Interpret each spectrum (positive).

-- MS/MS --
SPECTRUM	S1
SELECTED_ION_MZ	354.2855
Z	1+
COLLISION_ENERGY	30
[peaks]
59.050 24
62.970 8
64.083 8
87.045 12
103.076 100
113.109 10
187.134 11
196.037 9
Assigned ions: 103.076 C5H11O2+, 59.050 C3H7O+. C17H40NO6+; most likely C17H36O6 as [M+NH4]+. No structure assigned. It comes off at 0.6 min.
Chance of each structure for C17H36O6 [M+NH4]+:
  CCCCOCCOCCOCOCCOCCOCCCC 32%
  something else 68%

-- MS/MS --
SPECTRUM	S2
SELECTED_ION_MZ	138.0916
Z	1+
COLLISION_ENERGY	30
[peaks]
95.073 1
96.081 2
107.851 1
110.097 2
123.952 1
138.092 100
Ion formula C8H12NO+; adduct and structure open. It comes off at 0.6 min.
Chance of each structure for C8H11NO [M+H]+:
  6-ethylidene-5-methylidenepiperidin-2-one, C=C1CCC(=O)NC1=CC 14%
  5-ethenylidene-1,4-dimethylpyrrolidin-2-one, C=C=C1C(C)CC(=O)N1C 9%
  1-(1-methyl-2H-pyridin-6-yl)ethanone, CC(=O)C1=CC=CCN1C 7%
  something else 70%

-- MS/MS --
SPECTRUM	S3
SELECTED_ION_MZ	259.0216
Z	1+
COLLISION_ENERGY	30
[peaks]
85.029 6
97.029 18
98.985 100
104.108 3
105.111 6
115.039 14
Ion formula C6H12O9P+; adduct and structure open. Class: Organooxygen compounds. It comes off at 0.2 min.

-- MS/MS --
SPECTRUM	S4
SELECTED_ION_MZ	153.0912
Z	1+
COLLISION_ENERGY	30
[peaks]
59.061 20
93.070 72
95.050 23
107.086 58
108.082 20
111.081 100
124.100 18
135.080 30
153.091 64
Fragments: 111.081 C7H11O+, 93.070 C7H9+. Ion formula C9H13O2+; adduct and structure open. It comes off at 0.1 min.

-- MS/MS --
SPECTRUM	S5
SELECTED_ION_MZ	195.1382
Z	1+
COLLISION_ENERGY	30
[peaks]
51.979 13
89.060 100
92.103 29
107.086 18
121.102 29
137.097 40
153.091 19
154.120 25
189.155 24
C12H19O2+; most likely C12H18O2 as [M+H]+. No structure assigned. It comes off at 0.1 min.

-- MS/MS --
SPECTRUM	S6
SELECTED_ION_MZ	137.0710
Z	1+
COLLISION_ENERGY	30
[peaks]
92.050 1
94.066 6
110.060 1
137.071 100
Ion formula C7H9N2O+; adduct and structure open. It comes off at 0.2 min.

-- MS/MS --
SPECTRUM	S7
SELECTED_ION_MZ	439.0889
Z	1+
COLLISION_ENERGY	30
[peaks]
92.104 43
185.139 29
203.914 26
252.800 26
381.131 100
Unknown. It comes off at 0.5 min.

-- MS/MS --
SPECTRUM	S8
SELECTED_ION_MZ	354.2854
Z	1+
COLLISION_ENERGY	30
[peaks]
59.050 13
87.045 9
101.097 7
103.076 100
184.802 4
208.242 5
C17H40NO6+; most likely C17H36O6 as [M+NH4]+. No structure assigned. It comes off at 0.2 min.
Chance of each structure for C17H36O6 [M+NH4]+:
  CCCCOCCOCCOCOCCOCCOCCCC 33%
  something else 67%

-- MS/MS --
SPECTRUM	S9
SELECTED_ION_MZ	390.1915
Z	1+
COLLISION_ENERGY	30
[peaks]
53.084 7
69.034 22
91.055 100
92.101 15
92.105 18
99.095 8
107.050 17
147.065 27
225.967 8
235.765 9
Fragments: 147.065 C6H11O4+, 107.050 C7H7O+, 91.055 C7H7+, 69.034 C4H5O+. C21H28NO6+; most likely C21H24O6 as [M+NH4]+. No structure assigned. It comes off at 0.3 min.
Chance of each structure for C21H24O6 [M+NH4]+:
  COC1OC2COC(c3ccccc3)OC2C(OCc2ccccc2)C1O 19%
  COC1OC2COC(c3ccccc3)OC2C(O)C1OCc1ccccc1 6%
  COC1C(OCc2ccccc2)OC2COC(c3ccccc3)OC2C1O 4%
  something else 71%

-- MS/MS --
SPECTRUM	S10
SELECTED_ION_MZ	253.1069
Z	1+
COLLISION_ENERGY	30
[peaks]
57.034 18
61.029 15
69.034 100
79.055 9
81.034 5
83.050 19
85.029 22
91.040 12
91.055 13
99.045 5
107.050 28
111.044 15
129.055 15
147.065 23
Fragments: 107.050 C7H7O+, 85.029 C4H5O2+, 83.050 C5H7O+, 69.034 C4H5O+. Level 3: related to the [M+H-H2O]+ ion of 4,6-O-Benzylidene-D-glucopyranose, OC1OC2COC(c3ccccc3)OC2C(O)C1O, with +H2 (+2.0157 Da). That gives C13H17O5+. The scaffold is a hypothesis. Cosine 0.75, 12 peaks. It comes off at 0.3 min.

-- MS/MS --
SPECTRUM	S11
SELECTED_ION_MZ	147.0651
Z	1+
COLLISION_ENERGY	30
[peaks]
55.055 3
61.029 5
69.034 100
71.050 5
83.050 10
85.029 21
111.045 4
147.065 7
Peaks explained: 85.029 C4H5O2+, 83.050 C5H7O+, 71.050 C4H7O+, 69.034 C4H5O+, 61.029 C2H5O2+. Ion formula C6H11O4+; adduct and structure open. Class: Organooxygen compounds. It comes off at 0.3 min.

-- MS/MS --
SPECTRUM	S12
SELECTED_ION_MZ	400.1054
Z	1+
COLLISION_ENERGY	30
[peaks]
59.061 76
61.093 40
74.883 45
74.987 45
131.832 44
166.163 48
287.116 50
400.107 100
No confident match or formula. It comes off at 0.5 min.

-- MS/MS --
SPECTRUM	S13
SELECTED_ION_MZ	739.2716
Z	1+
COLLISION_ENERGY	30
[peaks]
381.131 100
C40H44NaO12+; most likely C20H22O6 as [2M+Na]+. No structure assigned. Another ion of the same compound would help confirm this. It comes off at 0.3 min.

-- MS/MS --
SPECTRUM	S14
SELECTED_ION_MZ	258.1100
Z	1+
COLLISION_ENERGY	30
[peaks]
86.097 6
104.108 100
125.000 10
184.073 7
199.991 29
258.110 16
C8H21NO6P, seen as [M]+. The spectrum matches Glycero-3-phosphocholine, C[N+](C)(C)CCOP(=O)(O)OCC(O)CO (MSI level 2). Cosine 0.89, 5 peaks. It comes off at 0.2 min.

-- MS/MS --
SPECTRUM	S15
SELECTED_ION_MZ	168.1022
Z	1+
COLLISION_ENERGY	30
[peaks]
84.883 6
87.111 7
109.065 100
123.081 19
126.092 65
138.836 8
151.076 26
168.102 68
C9H14NO2+; most likely C9H13NO2 as [M+H]+. No structure assigned. It comes off at 0.1 min.
Chance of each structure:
  Azaspirodecanedione, O=C1CC2(CCCC2)CC(=O)N1 as [M+H]+ 48%
  p-Tolyl acetate, CC(=O)Oc1ccc(C)cc1 as [M+NH4]+ 12%
  o-Tolyl acetate, CC(=O)Oc1ccccc1C as [M+NH4]+ 4%
  something else 36%

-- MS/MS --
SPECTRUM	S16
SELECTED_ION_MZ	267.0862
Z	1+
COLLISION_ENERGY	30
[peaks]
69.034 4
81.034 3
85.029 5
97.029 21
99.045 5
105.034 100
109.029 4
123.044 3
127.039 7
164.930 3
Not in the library, but it fragments like 4,6-O-Benzylidene-D-glucopyranose (OC1OC2COC(c3ccccc3)OC2C(O)C1O) offset by -2.0157 = -H2. Likely C13H14O6, observed as [M+H]+. The formula is firmer than the structure. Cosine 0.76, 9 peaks. It comes off at 0.3 min.

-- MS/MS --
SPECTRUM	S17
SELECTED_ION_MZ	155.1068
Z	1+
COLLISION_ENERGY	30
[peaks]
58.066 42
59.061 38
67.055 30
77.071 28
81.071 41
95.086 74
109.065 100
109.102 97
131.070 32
C9H15O2+; most likely C9H14O2 as [M+H]+. No structure assigned. It comes off at 0.2 min.

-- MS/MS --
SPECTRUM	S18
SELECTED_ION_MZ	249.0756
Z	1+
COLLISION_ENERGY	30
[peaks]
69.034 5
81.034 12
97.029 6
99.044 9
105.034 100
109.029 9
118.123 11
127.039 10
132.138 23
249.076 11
Peaks explained: 127.039 C6H7O3+, 105.034 C7H5O+, 99.044 C5H7O2+, 81.034 C5H5O+. Best ion formula, uncertain: C13H13O5+. It comes off at 0.4 min.

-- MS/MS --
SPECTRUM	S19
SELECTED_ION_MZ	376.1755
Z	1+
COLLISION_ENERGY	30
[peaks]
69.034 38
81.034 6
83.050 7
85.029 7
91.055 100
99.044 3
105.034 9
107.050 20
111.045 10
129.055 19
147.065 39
C20H26NO6+; most likely C20H22O6 as [M+NH4]+. No structure assigned. It comes off at 0.3 min.
Chance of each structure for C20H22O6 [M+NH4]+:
  OCC(O)C1OC(c2ccccc2)OC2COC(c3ccccc3)OC21 15%
  OCC1OC(c2ccccc2)OC2C(CO)OC(c3ccccc3)OC12 9%
  OCC1OC(c2ccccc2)OCC(O)C2OC(c3ccccc3)OC12 6%
  OC1COC(c2ccccc2)OCC2OC(c3ccccc3)OC2C1O 5%
  OC1COC(c2ccccc2)OC(C2COC(c3ccccc3)O2)C1O 5%
  something else 60%

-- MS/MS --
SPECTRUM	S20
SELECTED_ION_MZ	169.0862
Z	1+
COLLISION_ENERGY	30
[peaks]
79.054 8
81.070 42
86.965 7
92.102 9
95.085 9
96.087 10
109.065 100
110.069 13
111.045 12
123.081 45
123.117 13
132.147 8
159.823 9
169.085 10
C9H13O3+; most likely C9H12O3 as [M+H]+. No structure assigned. It comes off at 0.1 min.
Chance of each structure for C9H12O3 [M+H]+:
  3-methyl-2-(3-oxobutyl)-2H-furan-5-one, CC(=O)CCC1OC(=O)C=C1C 40%
  3,5-dimethyl-5-(2-oxopropyl)furan-2-one, CC(=O)CC1(C)C=C(C)C(=O)O1 10%
  CC(=O)CCC1=C(C)COC1=O (in silico) 5%
  something else 45%

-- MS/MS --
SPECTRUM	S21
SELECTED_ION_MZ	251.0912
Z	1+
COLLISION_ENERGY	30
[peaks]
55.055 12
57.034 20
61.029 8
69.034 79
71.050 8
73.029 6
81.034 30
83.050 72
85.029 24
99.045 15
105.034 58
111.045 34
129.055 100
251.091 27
Ion formula C13H15O5+; adduct and structure open. It comes off at 0.4 min.

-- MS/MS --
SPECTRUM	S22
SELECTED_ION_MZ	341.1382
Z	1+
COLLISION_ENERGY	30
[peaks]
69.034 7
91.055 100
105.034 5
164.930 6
Ion formula C20H21O5+; adduct and structure open. It comes off at 0.3 min.
Chance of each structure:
  c1ccc(C2OCC3OCC4OC(c5ccccc5)OC4C3O2)cc1 as [M+H]+ 13%
  c1ccc(C2OCC3OC4COC(c5ccccc5)OC4C3O2)cc1 as [M+H]+ 11%
  OCC1OC(c2ccccc2)OC2C(CO)OC(c3ccccc3)OC12 as [M+H-H2O]+ 7%
  c1ccc(C2OC3COC(c4ccccc4)OC3C(C3CO3)O2)cc1 as [M+H]+ 6%
  O=C(OC1COC2C(OCc3ccccc3)COC12)c1ccccc1 as [M+H]+ 5%
  something else 58%

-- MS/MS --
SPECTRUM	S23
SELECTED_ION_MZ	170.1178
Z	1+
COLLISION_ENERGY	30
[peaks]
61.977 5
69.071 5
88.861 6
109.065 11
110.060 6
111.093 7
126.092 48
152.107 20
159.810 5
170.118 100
Ion formula C9H16NO2+; adduct and structure open. It comes off at 0.1 min.

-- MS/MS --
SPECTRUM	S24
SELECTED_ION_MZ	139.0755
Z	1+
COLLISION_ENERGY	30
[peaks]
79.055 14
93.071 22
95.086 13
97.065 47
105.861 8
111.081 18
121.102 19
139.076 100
Assigned ions: 111.081 C7H11O+, 97.065 C6H9O+, 95.086 C7H11+, 93.071 C7H9+, 79.055 C6H7+. Ion formula C8H11O2+; adduct and structure open. It comes off at 0.1 min.
Chance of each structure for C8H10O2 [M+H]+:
  2-Acetyl-3,5-dimethylfuran, CC(=O)c1oc(C)cc1C 5%
  3-Acetyl-2,5-dimethylfuran, CC(=O)c1cc(C)oc1C 5%
  1-(4,5-dimethylfuran-2-yl)ethanone, CC(=O)c1cc(C)c(C)o1 4%
  [(E)-hex-2-en-4-ynyl] acetate, CC#CC=CCOC(C)=O 3%
  something else 83%

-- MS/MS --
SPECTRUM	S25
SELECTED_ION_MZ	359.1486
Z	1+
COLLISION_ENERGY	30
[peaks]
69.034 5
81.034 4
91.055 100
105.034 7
C20H23O6+; most likely C20H22O6 as [M+H]+. No structure assigned. It comes off at 0.4 min.
Chance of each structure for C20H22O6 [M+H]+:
  OCC(O)C1OC(c2ccccc2)OC2COC(c3ccccc3)OC21 30%
  OC1COC(c2ccccc2)OC2COC(c3ccccc3)OC2C1O 4%
  OCC1OC(c2ccccc2)OC2C(CO)OC(c3ccccc3)OC12 3%
  OCC1OC(c2ccccc2)OC1C1OC(c2ccccc2)OC1CO 3%
  OCC1OC(c2ccccc2)OC(C2COC(c3ccccc3)O2)C1O 3%
  something else 57%

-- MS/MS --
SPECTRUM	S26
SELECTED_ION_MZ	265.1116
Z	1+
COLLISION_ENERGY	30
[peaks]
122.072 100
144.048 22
Ion formula C12H17N4OS+; adduct and structure open. It comes off at 0.2 min.

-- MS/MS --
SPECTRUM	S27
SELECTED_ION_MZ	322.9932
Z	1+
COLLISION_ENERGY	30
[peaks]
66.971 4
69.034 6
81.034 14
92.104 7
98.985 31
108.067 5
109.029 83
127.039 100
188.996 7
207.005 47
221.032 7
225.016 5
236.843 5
Ion formula C6H13O11P2+; adduct and structure open. Class: Organooxygen compounds. It comes off at 0.2 min.
Chance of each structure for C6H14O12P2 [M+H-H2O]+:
  Fosfructose, O=P(O)(O)OCC1OC(O)(COP(=O)(O)O)C(O)C1O 30%
  1,6-di-O-phosphono-fructose, O=C(COP(=O)(O)O)C(O)C(O)C(O)COP(=O)(O)O 7%
  something else 63%

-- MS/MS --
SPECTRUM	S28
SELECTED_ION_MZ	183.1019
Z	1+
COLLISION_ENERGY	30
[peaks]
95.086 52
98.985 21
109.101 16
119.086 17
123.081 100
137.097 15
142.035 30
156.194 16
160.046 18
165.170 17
Ion formula C10H15O3+; adduct and structure open. It comes off at 0.1 min.

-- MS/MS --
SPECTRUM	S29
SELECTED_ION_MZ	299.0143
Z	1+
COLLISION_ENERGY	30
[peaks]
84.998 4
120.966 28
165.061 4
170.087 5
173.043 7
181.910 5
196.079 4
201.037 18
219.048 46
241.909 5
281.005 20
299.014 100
Peaks explained: 281.005 C6H11NaO9P+, 219.048 C6H12NaO7+, 201.037 C6H10NaO6+, 173.043 C5H10NaO5+. C6H13NaO10P+; most likely C6H13O10P as [M+Na]+. No structure assigned. It comes off at 0.2 min.
Chance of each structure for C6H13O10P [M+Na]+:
  6-phosphogluconic acid, O=C(O)C(O)C(O)C(O)C(O)COP(=O)(O)O 44%
  3,4,5,6-tetrahydroxy-2-phosphonooxyhexanoic acid, O=C(O)C(OP(=O)(O)O)C(O)C(O)C(O)CO 6%
  2,3,4,6-tetrahydroxy-5-phosphonooxyhexanoic acid, O=C(O)C(O)C(O)C(O)C(CO)OP(=O)(O)O 5%
  dihydroxyphosphanyl 2,3,4,5,6-pentahydroxyhexaneperoxoate, O=C(OOP(O)O)C(O)C(O)C(O)C(O)CO 3%
  something else 42%

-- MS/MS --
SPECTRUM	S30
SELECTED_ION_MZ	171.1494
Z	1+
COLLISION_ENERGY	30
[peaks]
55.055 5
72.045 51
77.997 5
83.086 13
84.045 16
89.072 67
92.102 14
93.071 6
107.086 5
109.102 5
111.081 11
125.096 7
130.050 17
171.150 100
Peaks explained: 89.072 C3H9N2O+, 84.045 C4H6NO+, 83.086 C6H11+, 72.045 C3H6NO+. C9H19N2O+; most likely C9H18N2O as [M+H]+. No structure assigned. It comes off at 0.2 min.
Chance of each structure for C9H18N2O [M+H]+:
  3-Cyclohexyl-1,1-dimethylurea, CN(C)C(=O)NC1CCCCC1 14%
  something else 86%

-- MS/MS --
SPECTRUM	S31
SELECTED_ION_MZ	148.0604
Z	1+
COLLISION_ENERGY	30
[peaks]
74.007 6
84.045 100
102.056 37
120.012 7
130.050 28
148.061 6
Peaks explained: 130.050 C5H8NO3+, 102.056 C4H8NO2+, 84.045 C4H6NO+. Level 2: glutamic acid | C5H9NO4 | [M+H]+ | NC(CCC(=O)O)C(=O)O. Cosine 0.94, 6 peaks. It comes off at 0.2 min.

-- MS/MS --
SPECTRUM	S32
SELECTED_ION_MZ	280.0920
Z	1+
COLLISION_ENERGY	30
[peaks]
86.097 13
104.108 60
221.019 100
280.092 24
C8H20NO6P, seen as [M+Na]+; assigned to Glycero-3-phosphocholine, C[N+](C)(C)CCOP(=O)([O-])OCC(O)CO. Class: Glycerophospholipids. It comes off at 0.3 min.
Chance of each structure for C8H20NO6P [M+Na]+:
  Glycero-3-phosphocholine, C[N+](C)(C)CCOP(=O)([O-])OCC(O)CO 98%
  something else 2%

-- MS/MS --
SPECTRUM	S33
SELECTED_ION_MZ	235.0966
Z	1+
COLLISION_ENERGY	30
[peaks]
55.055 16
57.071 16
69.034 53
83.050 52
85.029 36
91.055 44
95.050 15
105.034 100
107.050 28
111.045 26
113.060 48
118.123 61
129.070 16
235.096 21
Assigned ions: 113.060 C6H9O2+, 105.034 C7H5O+, 83.050 C5H7O+, 69.034 C4H5O+. Ion formula C13H15O4+; adduct and structure open. It comes off at 0.3 min.
Chance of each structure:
  10-phenyl-3,6,9,11-tetraoxatricyclo[5.4.0.02,4]undecane, c1ccc(C2OCC3OCC4OC4C3O2)cc1 as [M+H]+ 12%
  2-phenyl-4,4a,8,8a-tetrahydropyrano[3,2-d][1,3]dioxin-8-ol, OC1C=COC2COC(c3ccccc3)OC12 as [M+H]+ 7%
  OC1COC=CC2OC(c3ccccc3)OC12 as [M+H]+ 6%
  2-phenyl-4,4a,8,8a-tetrahydropyrano[3,2-d][1,3]dioxin-7-one, O=C1COC2COC(c3ccccc3)OC2C1 as [M+H]+ 4%
  OC1CC(O)C2OC(c3ccccc3)OCC2O1 as [M+H-H2O]+ (in silico) 4%
  something else 67%

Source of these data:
Sample origin: Homo sapiens
Instrument: Thermo Q Exactive Orbitrap
Method: positive ion mode, C18 reversed phase
Strain: A375
Material: melanoma cells
Extract: methanol
Sample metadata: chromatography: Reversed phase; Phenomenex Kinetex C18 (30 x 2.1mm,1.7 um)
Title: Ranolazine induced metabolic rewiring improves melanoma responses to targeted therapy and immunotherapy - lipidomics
